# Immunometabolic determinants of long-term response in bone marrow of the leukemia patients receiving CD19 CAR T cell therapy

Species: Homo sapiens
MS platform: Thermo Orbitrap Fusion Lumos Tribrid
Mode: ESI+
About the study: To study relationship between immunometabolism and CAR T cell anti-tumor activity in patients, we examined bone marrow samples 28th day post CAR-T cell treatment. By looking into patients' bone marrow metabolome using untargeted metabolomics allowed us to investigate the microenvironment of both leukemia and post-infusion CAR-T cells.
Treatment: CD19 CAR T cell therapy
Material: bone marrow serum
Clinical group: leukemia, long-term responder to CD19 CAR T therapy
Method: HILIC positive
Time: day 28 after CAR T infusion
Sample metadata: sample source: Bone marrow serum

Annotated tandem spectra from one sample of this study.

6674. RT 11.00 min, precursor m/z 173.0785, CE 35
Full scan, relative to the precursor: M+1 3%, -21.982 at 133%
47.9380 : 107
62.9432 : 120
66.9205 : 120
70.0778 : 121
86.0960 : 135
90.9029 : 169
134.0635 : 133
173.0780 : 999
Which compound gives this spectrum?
No annotation.

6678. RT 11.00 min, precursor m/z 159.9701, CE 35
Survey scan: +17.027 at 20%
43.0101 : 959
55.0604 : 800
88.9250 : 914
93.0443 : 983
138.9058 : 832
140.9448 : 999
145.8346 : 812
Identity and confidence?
Unknown.

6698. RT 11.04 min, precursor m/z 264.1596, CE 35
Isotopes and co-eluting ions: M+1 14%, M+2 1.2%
70.0648 : 82 <C4H8N+>
88.0754 : 579 <C4H10NO+>
109.0644 : 83 <C7H9O+>
121.0644 : 255 <C8H9O+>
128.1066 : 289 <C7H14NO+>
149.0958 : 999 <C10H13O+>
264.1592 : 144 <precursor>
Annotation?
The ion is C15H22NO3+. Class: Organooxygen compounds.

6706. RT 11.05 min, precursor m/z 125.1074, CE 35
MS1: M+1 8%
42.0337 : 90 <C2H4N+ (C5H9N lost)>
43.0177 : 36
57.0696 : 229 <C4H9+ (C3H4N2 lost)>
61.0917 : 34
69.0444 : 438 <C3H5N2+ (C4H8 lost)>
80.0492 : 59 <C5H6N+ (C2H7N lost)>
83.0600 : 33 <C4H7N2+ (C3H6 lost)>
84.0443 : 33
95.0599 : 90 <C5H7N2+ (C2H6 lost)>
95.0633 : 32
99.0447 : 31
107.0601 : 94
109.0756 : 237 <C6H9N2+ (CH4 lost)>
110.0834 : 235
110.0959 : 32
125.1069 : 999 <precursor>
Identity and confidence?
The ion is C7H13N2+.

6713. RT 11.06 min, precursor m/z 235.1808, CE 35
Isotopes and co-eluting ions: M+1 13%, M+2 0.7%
58.0649 : 53 <C3H8N+>
86.0961 : 999 <C5H12N+>
87.0995 : 537
Annotation?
Likely formula C14H22N2O ([M+H]+, ion C14H23N2O+).

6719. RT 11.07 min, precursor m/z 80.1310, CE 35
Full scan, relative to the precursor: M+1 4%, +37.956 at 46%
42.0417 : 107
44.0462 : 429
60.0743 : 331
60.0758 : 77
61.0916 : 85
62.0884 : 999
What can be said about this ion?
Not annotated.

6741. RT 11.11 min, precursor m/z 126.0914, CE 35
41.0384 : 603 <C3H5+ (C4H7NO lost)>
42.0338 : 81 <C2H4N+ (C5H8O lost)>
42.0416 : 134
55.0540 : 114 <C4H7+ (C3H5NO lost)>
58.0648 : 185 <C3H8N+ (C4H4O lost)>
61.0917 : 131
62.0884 : 505
68.9282 : 60
69.0332 : 999 <C4H5O+ (C3H7N lost)>
75.0780 : 57
80.0493 : 107 <C5H6N+ (C2H6O lost)>
98.0601 : 86 <C5H8NO+ (C2H4 lost)>
98.0962 : 74 <C6H12N+ (CO lost)>
108.0441 : 98
117.9071 : 73
120.0952 : 78
126.0909 : 488 <precursor>
Best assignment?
The ion is C7H12NO+.
Chance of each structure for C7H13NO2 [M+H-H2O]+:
N-(2-Hydroxypropyl)methacrylamide, C=C(C)C(=O)NCC(C)O 0.27
none of these 0.73

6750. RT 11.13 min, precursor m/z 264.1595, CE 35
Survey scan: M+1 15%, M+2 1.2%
70.0648 : 67 <C4H8N+>
88.0753 : 504 <C4H10NO+>
109.0644 : 73 <C7H9O+>
121.0644 : 270 <C8H9O+>
128.1066 : 292 <C7H14NO+>
149.0957 : 999 <C10H13O+>
264.1591 : 169 <precursor>
Annotation?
The ion is C15H22NO3+.

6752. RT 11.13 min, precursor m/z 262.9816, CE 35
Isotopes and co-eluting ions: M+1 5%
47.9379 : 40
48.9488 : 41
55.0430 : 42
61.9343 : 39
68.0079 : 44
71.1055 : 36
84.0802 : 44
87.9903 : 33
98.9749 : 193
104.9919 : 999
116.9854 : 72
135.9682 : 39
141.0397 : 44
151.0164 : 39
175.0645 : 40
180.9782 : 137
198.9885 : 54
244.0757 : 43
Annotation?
No annotation.

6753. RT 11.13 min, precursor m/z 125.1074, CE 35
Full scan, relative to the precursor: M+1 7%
41.0384 : 72 <C3H5+ (C4H8N2 lost)>
42.0336 : 113 <C2H4N+ (C5H9N lost)>
43.0177 : 46
50.0434 : 36
51.0329 : 33
57.0696 : 220 <C4H9+ (C3H4N2 lost)>
61.0917 : 70
69.0444 : 503 <C3H5N2+ (C4H8 lost)>
80.0492 : 62 <C5H6N+ (C2H7N lost)>
95.0600 : 99 <C5H7N2+ (C2H6 lost)>
96.0681 : 60
107.0599 : 103
109.0756 : 230 <C6H9N2+ (CH4 lost)>
110.0834 : 265
115.1054 : 39
125.1069 : 999 <precursor>
What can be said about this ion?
The ion is C7H13N2+. Class: Azoles.

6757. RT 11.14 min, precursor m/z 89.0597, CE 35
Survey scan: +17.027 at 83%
42.0337 : 89
45.0333 : 999 <C2H5O+ (C2H4O lost)>
53.9457 : 80
72.0441 : 180
What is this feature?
The ion is C4H9O2+. Possibly formed in the source.

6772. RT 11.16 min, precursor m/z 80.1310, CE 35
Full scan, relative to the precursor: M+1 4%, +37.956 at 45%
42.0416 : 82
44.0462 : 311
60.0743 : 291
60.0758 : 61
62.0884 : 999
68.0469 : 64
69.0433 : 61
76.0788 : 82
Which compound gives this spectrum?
Not annotated.

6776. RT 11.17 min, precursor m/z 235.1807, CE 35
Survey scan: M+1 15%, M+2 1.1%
58.0649 : 53 <C3H8N+>
86.0961 : 999 <C5H12N+>
87.0994 : 510
What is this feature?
Likely formula C14H22N2O ([M+H]+, ion C14H23N2O+).

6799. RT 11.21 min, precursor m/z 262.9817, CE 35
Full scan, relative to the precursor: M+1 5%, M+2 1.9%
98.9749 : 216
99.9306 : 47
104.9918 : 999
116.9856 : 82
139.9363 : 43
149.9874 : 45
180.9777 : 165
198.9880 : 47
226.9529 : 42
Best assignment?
Unknown.

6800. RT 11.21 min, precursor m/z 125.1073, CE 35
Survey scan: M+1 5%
41.0385 : 47 <C3H5+ (C4H8N2 lost)>
42.0337 : 89 <C2H4N+ (C5H9N lost)>
43.0176 : 48
43.0272 : 30
56.0492 : 47 <C3H6N+ (C4H7N lost)>
57.0696 : 246 <C4H9+ (C3H4N2 lost)>
61.0916 : 44
67.9960 : 33
69.0444 : 570 <C3H5N2+ (C4H8 lost)>
80.0492 : 61 <C5H6N+ (C2H7N lost)>
83.0602 : 87 <C4H7N2+ (C3H6 lost)>
84.0441 : 48
95.0601 : 74 <C5H7N2+ (C2H6 lost)>
103.9085 : 29
107.0600 : 86
109.0756 : 277 <C6H9N2+ (CH4 lost)>
110.0834 : 225
125.1068 : 999 <precursor>
Best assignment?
The ion is C7H13N2+. Class: Azoles.

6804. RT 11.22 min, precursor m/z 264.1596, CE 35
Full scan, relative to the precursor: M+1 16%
70.0648 : 77 <C4H8N+>
88.0753 : 541 <C4H10NO+>
109.0644 : 85 <C7H9O+>
121.0644 : 270 <C8H9O+>
128.1066 : 281 <C7H14NO+>
149.0957 : 999 <C10H13O+>
177.0906 : 34
264.1591 : 135 <precursor>
Annotation?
The ion is C15H22NO3+.

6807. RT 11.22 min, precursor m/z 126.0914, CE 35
41.0384 : 707 <C3H5+ (C4H7NO lost)>
42.0338 : 82 <C2H4N+ (C5H8O lost)>
42.0416 : 105
45.9299 : 74
48.0489 : 71
53.0384 : 110 <C4H5+ (C3H7NO lost)>
58.0649 : 257 <C3H8N+ (C4H4O lost)>
61.0917 : 105
62.0884 : 621
69.0331 : 999 <C4H5O+ (C3H7N lost)>
76.8759 : 74
80.0493 : 175 <C5H6N+ (C2H6O lost)>
81.0255 : 74
98.0960 : 174 <C6H12N+ (CO lost)>
108.0441 : 154
126.0909 : 467 <precursor>
Annotation?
The ion is C7H12NO+.
Chance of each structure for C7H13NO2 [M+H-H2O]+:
N-(2-Hydroxypropyl)methacrylamide, C=C(C)C(=O)NCC(C)O 0.27
none of these 0.73

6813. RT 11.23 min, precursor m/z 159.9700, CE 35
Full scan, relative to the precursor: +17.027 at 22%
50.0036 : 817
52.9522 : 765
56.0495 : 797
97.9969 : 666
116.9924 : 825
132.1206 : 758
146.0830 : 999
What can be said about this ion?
Not annotated.
